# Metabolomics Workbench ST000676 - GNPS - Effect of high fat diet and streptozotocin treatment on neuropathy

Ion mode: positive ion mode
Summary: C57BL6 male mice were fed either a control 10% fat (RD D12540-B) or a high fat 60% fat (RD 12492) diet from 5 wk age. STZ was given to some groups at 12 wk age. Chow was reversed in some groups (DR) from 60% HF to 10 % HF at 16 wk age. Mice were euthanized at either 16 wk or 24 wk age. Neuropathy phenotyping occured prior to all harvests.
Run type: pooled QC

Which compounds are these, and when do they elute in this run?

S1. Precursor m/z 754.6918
754.694:999[C46H92NO6+ precursor] 719.588:105 695.477:21 613.554:30 551.536:22[C36H71O3+] 551.511:48 551.493:51 523.475:182[C33H63O4+] 495.435:39 88.113:146
S2. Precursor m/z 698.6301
537.489:374[C34H65O4+] 523.474:320[C33H63O4+] 509.460:546[C32H61O4+] 495.441:247[C31H59O4+] 481.425:523[C30H57O4+] 453.393:702[C28H53O4+] 439.378:707[C27H51O4+] 425.362:999[C26H49O4+] 411.348:237[C25H47O4+] 369.350:195[C27H45+]
S3. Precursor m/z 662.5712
662.569:999[C41H76NO5+ precursor] 645.548:385[C41H73O5+ (NH3 lost)] 645.519:99 644.634:62 627.538:609[C41H71O4+ (H2O + NH3 lost)] 361.279:123[C26H35N+•] 341.304:880[C21H41O3+] 287.235:161 269.229:56 203.177:52
S4. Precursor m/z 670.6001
635.596:742 509.455:145[C32H61O4+] 481.423:249[C30H57O4+] 453.387:272 425.361:277[C26H49O4+] 411.346:346[C25H47O4+] 397.332:401[C24H45O4+] 370.355:999 369.349:944 341.303:200[C21H41O3+]
S5. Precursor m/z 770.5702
629.550:789[C41H73O4+] 504.342:31 184.073:999[C5H15NO4P+]
S6. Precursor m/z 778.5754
778.577:999[C45H81NO7P+ precursor] 637.555:444[C43H73O3+] 512.321:15 392.293:10 390.275:44[C20H41NO4P+] 389.306:105[C25H41O3+] 387.306:11 387.285:35
S7. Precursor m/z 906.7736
906.771:999[C55H104NO8+ precursor] 871.743:165[C55H99O7+ (H2O + NH3 lost)] 747.644:19 747.613:66[C46H83O7+] 615.501:129 589.486:80[C37H65O5+] 577.519:96[C37H69O4+] 491.379:22 277.222:17 184.071:19
S8. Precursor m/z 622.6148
622.610:314[C40H80NO3+ precursor] 604.602:999[C40H78NO2+ (H2O lost)] 586.593:77[C40H76NO+ (2 H2O lost)] 264.268:77[C18H34N+] 254.248:35 236.236:268[C16H30N+]
S9. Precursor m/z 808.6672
790.654:999[C48H88NO7+ (H2O lost)] 749.567:61 749.516:114 646.612:54[C42H80NO3+] 628.602:383[C42H78NO2+] 625.520:74 610.591:106[C42H76NO+] 264.268:96[C18H34N+] 262.252:74[C18H32N+] 184.073:129[C9H12O4+•]
S10. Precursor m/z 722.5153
722.516:999[C41H73NO7P+ precursor] 581.495:97[C39H65O3+] 482.274:34 364.262:161 362.259:42 361.275:44[C23H37O3+] 359.258:288[C23H35O3+] 266.288:20 185.076:26 184.072:58[C5H15NO4P+]
S11. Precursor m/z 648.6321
648.625:392[C42H82NO3+ precursor] 630.620:999[C42H80NO2+ (H2O lost)] 612.609:100[C42H78NO+ (2 H2O lost)] 600.610:24 282.277:29 264.267:195[C18H34N+] 262.251:165 252.266:20
S12. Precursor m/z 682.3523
622.315:999 621.310:131 566.249:182 565.249:49 510.187:192[C27H24N7O4+] 509.187:75[C31H26FN2O4+] 454.128:34 453.123:24 336.181:27 335.177:24
S13. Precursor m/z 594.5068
577.526:59 577.487:654[C36H65O5+ (NH3 lost)] 559.472:999[C36H63O4+ (H2O + NH3 lost)] 541.481:91[C33H65O5+ (C3H3N lost)] 541.451:51 523.468:106 523.436:67[C32H59O5+ (C4H9N lost)] 405.374:49[C27H49O2+] 391.347:111[C25H45NO2+•] 279.236:112
S14. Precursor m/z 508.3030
508.302:514[C24H47NO8P+ precursor] 491.237:96 435.170:118 379.115:23 367.285:999[C22H39O4+] 229.003:67
S15. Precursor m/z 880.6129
880.600:93 863.456:76 863.421:64 822.598:218 800.663:343[C46H90NO9+ (SO3 lost)] 797.583:89[C42H85O11S+ (C4H5NO lost)] 782.649:999[C46H88NO8+ (H2O4S lost)] 620.593:259 602.588:234[C40H76NO2+] 264.273:75
S16. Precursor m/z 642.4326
642.437:527[C37H55F3N5O+ precursor] 625.411:999[C37H52F3N4O+ (NH3 lost)] 625.327:92 569.254:30 513.208:24 505.351:71[C29H44F3N4+] 491.343:28 385.295:61[C23H37N4O+] 357.264:29 119.086:173
S17. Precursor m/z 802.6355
800.062:27 661.614:999[C43H81O4+] 185.075:41 184.073:518[C5H15NO4P+]
S18. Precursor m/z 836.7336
819.699:458 591.497:448[C37H67O5+] 577.513:181 565.484:273[C35H65O5+] 563.466:999[C35H63O5+] 551.500:242[C35H67O4+] 549.487:587[C35H65O4+] 537.448:578[C33H61O5+] 523.472:299[C33H63O4+] 184.071:143
S19. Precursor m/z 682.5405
682.542:999[C43H72NO5+ precursor] 665.520:304 647.506:510[C43H67O4+ (H2O + NH3 lost)] 385.272:47[C25H37O3+] 361.273:121[C23H37O3+] 337.274:420[C21H37O3+] 311.240:73 293.230:37 269.230:27 201.168:24

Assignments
S1 (754.6918): Ion formula C46H92NO6+; adduct and structure open. Retention time: 9.2 min.
S2 (698.6301): triacylglycerol; TG 39:0; C42H80O6; [M+NH4]+. Retention time: 9.3 min.
S3 (662.5712): Best ion formula, uncertain: C41H76NO5+. Retention time: 8.1 min.
S4 (670.6001): triacylglycerol; TG 37:0; C40H76O6; [M+NH4]+. Retention time: 8.9 min.
S5 (770.5702): Ion formula C43H81NO8P+; adduct and structure open. Retention time: 7.3 min.
S6 (778.5754): Ion formula C45H81NO7P+; adduct and structure open. Retention time: 7.3 min.
S7 (906.7736): Best ion formula, uncertain: C55H104NO8+. Retention time: 8.8 min.
S8 (622.6148): Likely formula C40H79NO3 ([M+H]+, ion C40H80NO3+). Likely class: Sphingolipids. Retention time: 8.6 min.
S9 (808.6672): Likely formula C48H89NO8 ([M+H]+, ion C48H90NO8+). Retention time: 7.6 min.
S10 (722.5153): Ion formula C41H73NO7P+; adduct and structure open. Retention time: 6.3 min.
S11 (648.6321): Likely formula C42H81NO3 ([M+H]+, ion C42H82NO3+). Retention time: 8.6 min.
S12 (682.3523): Level 4: C38H44FN7O4 | [M+H]+. Retention time: 4.8 min.
S13 (594.5068): Likely formula C36H64O5 ([M+NH4]+, ion C36H68NO5+). Retention time: 3.0 min.
S14 (508.3030): Ion formula C24H47NO8P+; adduct and structure open. Retention time: 1.9 min.
S15 (880.6129): Likely formula C46H89NO12S ([M+H]+, ion C46H90NO12S+). Retention time: 6.6 min.
S16 (642.4326): Best formula C37H54F3N5O as [M+H]+; not identified further. Retention time: 4.6 min.
S17 (802.6355): Ion formula C45H89NO8P+; adduct and structure open. Retention time: 8.5 min.
S18 (836.7336): Ion formula C51H98NO7+; adduct and structure open. Retention time: 9.3 min.
S19 (682.5405): DG 40:8, C43H68O5, [M+NH4]+; diacylglycerol by its class-specific fragments. Retention time: 7.2 min.
